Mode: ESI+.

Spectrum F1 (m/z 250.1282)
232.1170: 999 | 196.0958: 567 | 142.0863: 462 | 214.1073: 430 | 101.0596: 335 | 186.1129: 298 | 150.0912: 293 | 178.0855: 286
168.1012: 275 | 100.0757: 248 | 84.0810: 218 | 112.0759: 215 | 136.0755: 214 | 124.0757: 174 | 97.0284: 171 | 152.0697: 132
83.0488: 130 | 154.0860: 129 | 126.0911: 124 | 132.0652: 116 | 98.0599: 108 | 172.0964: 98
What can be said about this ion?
Main product ions: 232.1170 C10H18NO5+, 196.0958 C10H14NO3+, 142.0863 C7H12NO2+. C10H20NO6+; most likely C10H19NO6 as [M+H]+. No structure assigned. Estimated probability 0.99. RT = 0.3 min.
Chance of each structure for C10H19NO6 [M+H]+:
O=C(O)CCCCNCC1(O)OCC(O)C1O (0.15)
O=C(O)CCCCNCC(=O)C(O)C(O)CO (in silico) (0.08)
other (0.77)

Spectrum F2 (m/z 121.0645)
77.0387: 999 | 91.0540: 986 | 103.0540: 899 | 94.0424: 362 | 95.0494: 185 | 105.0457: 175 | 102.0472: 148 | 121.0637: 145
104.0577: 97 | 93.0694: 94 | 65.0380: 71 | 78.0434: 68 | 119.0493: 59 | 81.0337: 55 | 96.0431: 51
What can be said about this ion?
Composition C8H9O+; not identified further. Estimated probability 1.00. RT = 0.3 min

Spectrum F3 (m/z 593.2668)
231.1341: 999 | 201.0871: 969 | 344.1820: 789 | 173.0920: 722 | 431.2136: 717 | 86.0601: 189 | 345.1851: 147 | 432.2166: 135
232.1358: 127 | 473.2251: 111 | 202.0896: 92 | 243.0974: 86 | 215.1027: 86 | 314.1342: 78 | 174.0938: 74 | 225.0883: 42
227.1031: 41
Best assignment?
C24H41N4O13+; most likely C24H40N4O13 as [M+H]+. No structure assigned. Class: Carboxylic acids and derivatives. Estimated probability 0.93. RT = 0.4 min.
Chance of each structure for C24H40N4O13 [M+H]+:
CC(C)C(NC(=O)C1CC(O)CN1C(=O)C1CC(O)CN1C(=O)C(N)COC1OC(CO)C(O)C(O)C1O)C(=O)O (in silico) (0.14)
other (0.86)

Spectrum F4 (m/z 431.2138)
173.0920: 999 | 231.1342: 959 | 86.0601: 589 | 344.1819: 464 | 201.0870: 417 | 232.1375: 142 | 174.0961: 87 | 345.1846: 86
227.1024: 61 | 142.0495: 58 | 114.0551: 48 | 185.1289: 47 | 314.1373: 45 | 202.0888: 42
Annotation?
C18H31N4O8+; most likely C18H30N4O8 as [M+H]+. No structure assigned. Estimated probability 0.98. RT = 0.4 min.
Chance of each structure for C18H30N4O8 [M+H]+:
CC(C)C(NC(=O)C1CC(O)CN1C(=O)C1CC(O)CN1C(=O)C(N)CO)C(=O)O (in silico) (0.20)
other (0.80)

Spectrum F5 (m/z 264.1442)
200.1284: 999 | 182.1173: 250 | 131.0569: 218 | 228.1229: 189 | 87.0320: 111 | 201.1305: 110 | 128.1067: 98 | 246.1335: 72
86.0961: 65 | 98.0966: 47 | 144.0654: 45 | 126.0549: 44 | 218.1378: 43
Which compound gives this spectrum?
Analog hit: a known compound | CC(C)(C)C(N)C(=O)OCC(=O)C(O)C(O)C(O)CO | [M+H]+ | delta -30.0106 | -CH2O. (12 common, 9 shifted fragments) So [M+H]+ of C11H21NO6. Treat the relationship as a lead only. RT = 0.4 min

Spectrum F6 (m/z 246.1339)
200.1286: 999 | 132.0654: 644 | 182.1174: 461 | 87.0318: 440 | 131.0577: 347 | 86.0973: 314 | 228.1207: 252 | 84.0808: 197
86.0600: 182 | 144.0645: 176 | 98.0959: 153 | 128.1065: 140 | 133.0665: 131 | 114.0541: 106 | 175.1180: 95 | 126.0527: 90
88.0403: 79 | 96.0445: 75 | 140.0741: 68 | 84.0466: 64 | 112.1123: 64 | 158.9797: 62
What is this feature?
C11H20NO5+; most likely C11H19NO5 as [M+H]+. No structure assigned. Class: Carboxylic acids and derivatives. Estimated probability 0.88. RT = 0.4 min.
Chance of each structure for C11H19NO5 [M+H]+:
CC(C)CC(C(=O)O)N1CC(O)CC1C(=O)O (0.30)
CCC(C)C(C(=O)O)N1CC(O)CC1C(=O)O (in silico) (0.06)
other (0.64)

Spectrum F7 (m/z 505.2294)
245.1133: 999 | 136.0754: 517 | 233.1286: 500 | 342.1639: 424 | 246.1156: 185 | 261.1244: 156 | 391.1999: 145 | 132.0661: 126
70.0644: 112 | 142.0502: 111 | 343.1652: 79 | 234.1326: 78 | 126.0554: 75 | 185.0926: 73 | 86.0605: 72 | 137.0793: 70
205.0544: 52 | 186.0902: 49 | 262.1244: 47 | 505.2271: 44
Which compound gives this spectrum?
C24H33N4O8+; most likely C24H32N4O8 as [M+H]+. No structure assigned. Class: Carboxylic acids and derivatives. Estimated probability 1.00. RT = 0.5 min.
Chance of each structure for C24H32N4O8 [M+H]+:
NC(Cc1ccc(O)cc1)C(=O)N1CCCC1C(=O)N1CC(O)CC1C(=O)N1CC(O)CC1C(=O)O (in silico) (0.17)
other (0.83)

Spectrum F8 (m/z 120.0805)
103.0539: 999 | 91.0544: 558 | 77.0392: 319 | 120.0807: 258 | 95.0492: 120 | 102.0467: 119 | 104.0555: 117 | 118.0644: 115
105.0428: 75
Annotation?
Main product ions: 103.0539 C8H7+, 91.0544 C7H7+, 77.0392 C6H5+. Composition C8H10N+; not identified further. Estimated probability 1.00. RT = 0.5 min

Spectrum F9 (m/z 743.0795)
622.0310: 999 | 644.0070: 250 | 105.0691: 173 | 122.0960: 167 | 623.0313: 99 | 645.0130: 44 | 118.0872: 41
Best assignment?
Formula C24H19FN8O19 ([M+H]+), rings plus double bonds: 19. No structure assigned. RT = 0.7 min

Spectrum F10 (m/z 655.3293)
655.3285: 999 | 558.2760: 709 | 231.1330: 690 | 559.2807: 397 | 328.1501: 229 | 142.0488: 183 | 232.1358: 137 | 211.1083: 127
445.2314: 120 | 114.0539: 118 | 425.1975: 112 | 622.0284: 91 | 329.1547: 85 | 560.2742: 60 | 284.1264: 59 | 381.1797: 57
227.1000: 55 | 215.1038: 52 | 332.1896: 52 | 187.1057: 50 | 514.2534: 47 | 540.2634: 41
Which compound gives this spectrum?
C29H47N6O11+; most likely C29H46N6O11 as [M+H]+. No structure assigned. Class: Carboxylic acids and derivatives. Estimated probability 0.96. RT = 1.4 min.
Chance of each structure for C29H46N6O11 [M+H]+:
CC(C)C(NC(=O)C1CC(O)CN1C(=O)C(NC(=O)C1CC(O)CN1C(=O)C1CC(O)CN1C(=O)C1CCCN1)C(C)O)C(=O)O (in silico) (0.16)
other (0.84)

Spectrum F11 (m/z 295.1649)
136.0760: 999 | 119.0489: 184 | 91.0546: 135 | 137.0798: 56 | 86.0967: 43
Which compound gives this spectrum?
H-Tyr-Leu-OH, CC(C)CC(NC(=O)C(N)Cc1ccc(O)cc1)C(=O)O or a close isomer (C15H22N2O4, [M+H]+). Class: Carboxylic acids and derivatives. Estimated probability 0.95. RT = 2.6 min.
Chance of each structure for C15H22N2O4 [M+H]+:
H-Tyr-Leu-OH, CC(C)CC(NC(=O)C(N)Cc1ccc(O)cc1)C(=O)O (0.40)
H-Tyr-Ile-OH, CCC(C)C(NC(=O)C(N)Cc1ccc(O)cc1)C(=O)O (0.09)
other (0.51)

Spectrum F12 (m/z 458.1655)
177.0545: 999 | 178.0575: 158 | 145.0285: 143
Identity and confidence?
Composition C20H28NO11+; not identified further. Estimated probability 0.92. RT = 2.8 min

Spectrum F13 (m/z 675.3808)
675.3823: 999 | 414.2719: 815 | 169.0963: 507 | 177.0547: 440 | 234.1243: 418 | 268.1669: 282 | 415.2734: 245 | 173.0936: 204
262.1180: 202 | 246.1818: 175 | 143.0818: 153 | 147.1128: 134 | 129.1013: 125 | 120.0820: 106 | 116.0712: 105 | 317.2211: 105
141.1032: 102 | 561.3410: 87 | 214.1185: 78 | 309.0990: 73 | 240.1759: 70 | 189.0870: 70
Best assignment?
Assigned ions: 234.1243 C12H16N3O2+, 177.0547 C10H9O3+, 169.0963 C8H13N2O2+. C32H51N8O8+; most likely C32H50N8O8 as [M+H]+. No structure assigned. Class: Carboxylic acids and derivatives. Estimated probability 0.91. RT = 2.9 min.
Chance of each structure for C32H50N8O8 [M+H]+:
CC(NC(=O)C1CCCN1C(=O)C(Cc1ccccc1)NC(=O)C(N)CC(N)=O)C(=O)NC(C(=O)NC(CCCCN)C(=O)O)C(C)C (in silico) (0.22)
other (0.78)

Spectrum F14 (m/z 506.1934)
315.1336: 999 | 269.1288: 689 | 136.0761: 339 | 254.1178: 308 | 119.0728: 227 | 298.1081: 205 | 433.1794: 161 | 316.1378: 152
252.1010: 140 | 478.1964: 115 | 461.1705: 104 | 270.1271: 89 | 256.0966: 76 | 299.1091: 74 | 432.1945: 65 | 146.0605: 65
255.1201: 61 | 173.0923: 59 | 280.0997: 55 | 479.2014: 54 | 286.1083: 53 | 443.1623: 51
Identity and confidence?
C27H28N3O7+; most likely C27H27N3O7 as [M+H]+. No structure assigned. Class: Carboxylic acids and derivatives. Estimated probability 0.99. RT = 3.0 min.
Chance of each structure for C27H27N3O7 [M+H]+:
NC1Cc2ccc(O)c(c2)Oc2ccc(cc2)CC(C(=O)O)NC(=O)C(Cc2ccc(O)cc2)NC1=O (in silico) (0.14)
NC1Cc2ccc(cc2)Oc2cc(ccc2O)CC(C(=O)O)N=C(O)C(Cc2ccc(O)cc2)N=C1O (in silico) (0.03)
other (0.83)

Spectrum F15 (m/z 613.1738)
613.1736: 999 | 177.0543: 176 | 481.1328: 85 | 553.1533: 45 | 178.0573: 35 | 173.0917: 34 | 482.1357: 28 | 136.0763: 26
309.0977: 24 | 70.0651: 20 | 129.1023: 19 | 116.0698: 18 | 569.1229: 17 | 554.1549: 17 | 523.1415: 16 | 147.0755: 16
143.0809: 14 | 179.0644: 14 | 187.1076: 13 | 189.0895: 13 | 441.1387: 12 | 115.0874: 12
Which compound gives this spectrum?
Fragments: 553.1533 C31H18FN8O2+, 309.0977 C16H13N4O3+, 177.0543 C10H9O3+. Level 4: C33H22FN8O4+. RT = 3.1 min

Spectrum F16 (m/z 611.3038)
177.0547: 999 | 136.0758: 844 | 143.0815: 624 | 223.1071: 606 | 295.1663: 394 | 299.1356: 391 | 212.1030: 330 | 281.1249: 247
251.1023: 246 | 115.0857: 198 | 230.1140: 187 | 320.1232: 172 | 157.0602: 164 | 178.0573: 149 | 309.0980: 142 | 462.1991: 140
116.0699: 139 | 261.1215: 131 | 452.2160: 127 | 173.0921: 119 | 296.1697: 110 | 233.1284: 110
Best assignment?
Assigned ions: 223.1071 C11H15N2O3+, 177.0547 C10H9O3+, 143.0815 C6H11N2O2+, 136.0758 C8H10NO+. C27H43N6O10+; most likely C27H42N6O10 as [M+H]+. No structure assigned. Class: Polypeptides. Estimated probability 0.93. RT = 3.1 min.
Chance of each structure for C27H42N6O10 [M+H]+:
CC(C)CC(NC(=O)C(Cc1ccc(O)cc1)NC(=O)C(CO)NC(=O)C(CO)NC(=O)C(C)NC(=O)C(C)N)C(=O)O (in silico) (0.10)
CCC(C)C(NC(=O)C(Cc1ccc(O)cc1)NC(=O)C(CO)NC(=O)C(CO)NC(=O)C(C)NC(=O)C(C)N)C(=O)O (in silico) (0.05)
other (0.85)

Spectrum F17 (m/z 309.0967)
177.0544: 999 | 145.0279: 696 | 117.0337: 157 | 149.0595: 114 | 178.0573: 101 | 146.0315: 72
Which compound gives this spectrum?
Fragments: 177.0544 C10H9O3+, 145.0279 C9H5O2+. Composition C15H17O7+; not identified further. Class: Cinnamic acids and derivatives. Estimated probability 0.99. RT = 3.1 min

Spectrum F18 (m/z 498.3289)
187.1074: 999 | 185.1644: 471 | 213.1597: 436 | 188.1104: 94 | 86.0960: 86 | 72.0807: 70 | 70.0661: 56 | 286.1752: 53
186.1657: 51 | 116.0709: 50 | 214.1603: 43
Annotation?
Assigned ions: 286.1752 C13H24N3O4+, 213.1597 C11H21N2O2+, 187.1074 C8H15N2O3+, 185.1644 C10H21N2O+, 86.0960 C5H12N+, 72.0807 C4H10N+. C24H44N5O6+; most likely C24H43N5O6 as [M+H]+. No structure assigned. Class: Polypeptides. Estimated probability 0.93. RT = 3.2 min

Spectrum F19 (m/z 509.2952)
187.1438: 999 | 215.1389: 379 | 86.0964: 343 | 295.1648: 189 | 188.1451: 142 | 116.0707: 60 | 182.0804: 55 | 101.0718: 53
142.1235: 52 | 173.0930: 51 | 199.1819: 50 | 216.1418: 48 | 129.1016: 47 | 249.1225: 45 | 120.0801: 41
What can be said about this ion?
C25H41N4O7+; most likely C25H40N4O7 as [M+H]+. No structure assigned. Class: Polypeptides. Estimated probability 0.96. RT = 3.3 min.
Chance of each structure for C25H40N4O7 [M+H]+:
CCC(C)C(NC(=O)C(N)C(C)O)C(=O)NC(CC(C)C)C(=O)NC(Cc1ccc(O)cc1)C(=O)O (in silico) (0.07)
CC(C)CC(NC(=O)C(CC(C)C)NC(=O)C(N)C(C)O)C(=O)NC(Cc1ccc(O)cc1)C(=O)O (in silico) (0.04)
other (0.89)

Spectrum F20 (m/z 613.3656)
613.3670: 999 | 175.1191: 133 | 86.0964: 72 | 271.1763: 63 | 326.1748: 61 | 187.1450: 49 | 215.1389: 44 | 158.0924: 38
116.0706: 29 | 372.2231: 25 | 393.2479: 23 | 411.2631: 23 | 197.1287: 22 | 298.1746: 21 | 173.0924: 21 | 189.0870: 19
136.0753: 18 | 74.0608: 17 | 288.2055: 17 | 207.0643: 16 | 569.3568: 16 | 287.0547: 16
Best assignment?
Fragment formulas: 175.1191 C6H15N4O2+, 86.0964 C5H12N+. C27H49N8O8+; most likely C27H48N8O8 as [M+H]+. No structure assigned. Class: Polypeptides. Estimated probability 0.92. RT = 3.3 min

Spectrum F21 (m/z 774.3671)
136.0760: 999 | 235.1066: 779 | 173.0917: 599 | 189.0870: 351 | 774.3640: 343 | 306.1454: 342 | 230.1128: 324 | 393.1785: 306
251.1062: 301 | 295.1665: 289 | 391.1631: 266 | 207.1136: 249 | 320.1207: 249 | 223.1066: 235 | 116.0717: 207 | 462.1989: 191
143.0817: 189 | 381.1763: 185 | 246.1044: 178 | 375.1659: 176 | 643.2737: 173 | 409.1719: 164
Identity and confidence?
C36H52N7O12+; most likely C36H51N7O12 as [M+H]+. No structure assigned. Class: Polypeptides. Estimated probability 0.93. RT = 3.3 min

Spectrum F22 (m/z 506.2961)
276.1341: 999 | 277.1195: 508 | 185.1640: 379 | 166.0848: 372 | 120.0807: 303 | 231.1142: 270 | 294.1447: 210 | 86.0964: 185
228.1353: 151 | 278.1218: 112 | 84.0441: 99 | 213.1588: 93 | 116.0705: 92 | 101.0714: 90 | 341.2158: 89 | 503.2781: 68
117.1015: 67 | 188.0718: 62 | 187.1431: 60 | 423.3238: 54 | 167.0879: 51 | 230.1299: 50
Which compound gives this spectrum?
C25H40N5O6+; most likely C25H39N5O6 as [M+H]+. No structure assigned. Class: Polypeptides. Estimated probability 0.95. RT = 3.4 min.
Chance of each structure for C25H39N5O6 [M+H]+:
CCC(C)C(N)C(=O)NC(C(=O)NC(CCC(N)=O)C(=O)NC(Cc1ccccc1)C(=O)O)C(C)C (in silico) (0.20)
other (0.80)

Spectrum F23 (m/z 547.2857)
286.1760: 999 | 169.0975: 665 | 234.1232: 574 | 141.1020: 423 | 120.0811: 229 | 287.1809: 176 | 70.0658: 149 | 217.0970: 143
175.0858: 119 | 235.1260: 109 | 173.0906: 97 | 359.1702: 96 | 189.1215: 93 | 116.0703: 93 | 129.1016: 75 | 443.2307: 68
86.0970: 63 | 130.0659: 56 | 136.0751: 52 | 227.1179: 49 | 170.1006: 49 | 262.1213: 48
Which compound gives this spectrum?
C26H39N6O7+; most likely C26H38N6O7 as [M+H]+. No structure assigned. Class: Polypeptides. Estimated probability 0.97. RT = 3.4 min.
Chance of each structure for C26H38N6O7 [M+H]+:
CC(NC(=O)C1CCCN1C(=O)C(Cc1ccccc1)NC(=O)C(N)CC(N)=O)C(=O)NC(C(=O)O)C(C)C (in silico) (0.23)
other (0.77)

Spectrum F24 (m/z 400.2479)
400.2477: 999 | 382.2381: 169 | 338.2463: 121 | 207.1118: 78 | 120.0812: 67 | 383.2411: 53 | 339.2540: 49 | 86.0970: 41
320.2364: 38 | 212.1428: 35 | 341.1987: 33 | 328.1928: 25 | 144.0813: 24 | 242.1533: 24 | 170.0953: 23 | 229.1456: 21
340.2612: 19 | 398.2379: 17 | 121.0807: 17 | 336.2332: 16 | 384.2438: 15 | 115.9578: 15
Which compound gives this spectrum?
Fragments: 382.2381 C24H32NO3+, 338.2463 C23H32NO+. Composition C24H34NO4+; not identified further. Estimated probability 0.91. RT = 3.6 min

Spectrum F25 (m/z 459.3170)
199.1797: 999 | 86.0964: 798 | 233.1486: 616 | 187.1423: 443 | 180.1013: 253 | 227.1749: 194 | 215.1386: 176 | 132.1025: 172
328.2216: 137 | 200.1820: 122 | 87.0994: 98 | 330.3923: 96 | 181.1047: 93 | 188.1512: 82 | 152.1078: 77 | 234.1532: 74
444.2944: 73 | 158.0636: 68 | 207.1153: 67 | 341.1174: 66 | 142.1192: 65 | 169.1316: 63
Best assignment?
C22H43N4O6+; most likely C22H42N4O6 as [M+H]+. No structure assigned. Class: Polypeptides. Estimated probability 0.95. RT = 3.7 min

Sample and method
Source: Acinonyx jubatus
Instrument: maXis
Study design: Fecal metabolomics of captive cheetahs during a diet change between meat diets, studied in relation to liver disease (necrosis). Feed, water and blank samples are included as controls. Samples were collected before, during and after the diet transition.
Treatment: original diet (Special Beef)
Method: C18 positive ESI maXis
Material: feces
Health: healthy
Dataset: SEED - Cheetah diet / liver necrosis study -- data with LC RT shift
